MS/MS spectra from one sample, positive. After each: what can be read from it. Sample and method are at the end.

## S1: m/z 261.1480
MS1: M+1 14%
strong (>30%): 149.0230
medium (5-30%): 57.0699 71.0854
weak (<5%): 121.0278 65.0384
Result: Ion formula C16H21O3+; adduct and structure open. Class: Benzene and substituted derivatives. (p = 1.00). RT 16.5 min. CE 30.
Annotated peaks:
- 57.0699 C4H9+
- 71.0854 C5H11+
- 149.0230 C8H5O3+

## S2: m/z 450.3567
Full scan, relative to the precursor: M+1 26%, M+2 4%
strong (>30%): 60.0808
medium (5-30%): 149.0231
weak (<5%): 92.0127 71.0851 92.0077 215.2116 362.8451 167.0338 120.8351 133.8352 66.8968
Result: Ion formula C27H48NO4+; adduct and structure open. (p = 0.97). RT 16.5 min. CE 30.
Annotated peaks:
- 60.0808 C3H10N+
- 149.0231 C8H5O3+

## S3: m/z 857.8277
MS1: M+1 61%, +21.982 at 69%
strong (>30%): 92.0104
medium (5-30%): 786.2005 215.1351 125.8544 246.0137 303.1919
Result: Unknown. RT 16.5 min. CE 30.

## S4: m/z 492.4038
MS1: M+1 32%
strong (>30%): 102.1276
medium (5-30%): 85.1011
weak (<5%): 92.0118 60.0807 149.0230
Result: Tentative composition C30H54NO4+. (p = 0.81). RT 16.5 min. CE 30.
Annotated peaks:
- 85.1011 C6H13+

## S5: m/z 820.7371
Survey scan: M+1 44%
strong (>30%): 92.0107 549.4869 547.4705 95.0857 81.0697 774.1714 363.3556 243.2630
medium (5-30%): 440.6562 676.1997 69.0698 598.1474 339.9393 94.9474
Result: Level 3: TG 48:2 | C51H94O6 | [M+NH4]+. RT 16.5 min. CE 30.
Annotated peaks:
- 69.0698 C5H9+
- 81.0697 C6H9+
- 95.0857 C7H11+
- 547.4705 C35H63O4+
- 549.4869 C35H65O4+

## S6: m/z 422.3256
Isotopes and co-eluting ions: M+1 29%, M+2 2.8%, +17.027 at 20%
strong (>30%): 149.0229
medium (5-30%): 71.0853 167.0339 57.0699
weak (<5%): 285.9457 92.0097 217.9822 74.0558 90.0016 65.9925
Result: Likely formula C25H40O4 ([M+NH4]+, ion C25H44NO4+). Class: Benzene and substituted derivatives. (p = 0.94). RT 16.5 min. CE 30.
Annotated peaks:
- 57.0699 C4H9+
- 71.0853 C5H11+
- 149.0229 C8H5O3+
- 167.0339 C8H7O4+

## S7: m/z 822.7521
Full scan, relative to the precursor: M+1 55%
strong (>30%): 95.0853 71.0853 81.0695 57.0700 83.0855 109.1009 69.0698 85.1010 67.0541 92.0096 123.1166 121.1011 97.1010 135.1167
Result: Tentative composition C51H100NO6+. RT 16.5 min. CE 30.
Annotated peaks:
- 57.0700 C4H9+
- 67.0541 C5H7+
- 69.0698 C5H9+
- 71.0853 C5H11+
- 81.0695 C6H9+
- 83.0855 C6H11+
- 85.1010 C6H13+
- 95.0853 C7H11+
- 97.1010 C7H13+
- 109.1009 C8H13+
- 121.1011 C9H13+
- 123.1166 C9H15+
- 135.1167 C10H15+

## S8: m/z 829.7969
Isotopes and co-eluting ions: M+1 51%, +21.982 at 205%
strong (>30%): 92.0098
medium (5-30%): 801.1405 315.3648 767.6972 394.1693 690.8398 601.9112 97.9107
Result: Unknown. RT 16.5 min. CE 30.

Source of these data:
Sample origin: Mus musculus
MS platform: Thermo Q Exactive Orbitrap
Genotype: wild type
Treatment: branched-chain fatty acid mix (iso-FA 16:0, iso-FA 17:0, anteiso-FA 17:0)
Dose: 100 uM
Strain: 3T3-L1
Time: 96 h
Material: differentiated adipocytes (cultured cells)
Data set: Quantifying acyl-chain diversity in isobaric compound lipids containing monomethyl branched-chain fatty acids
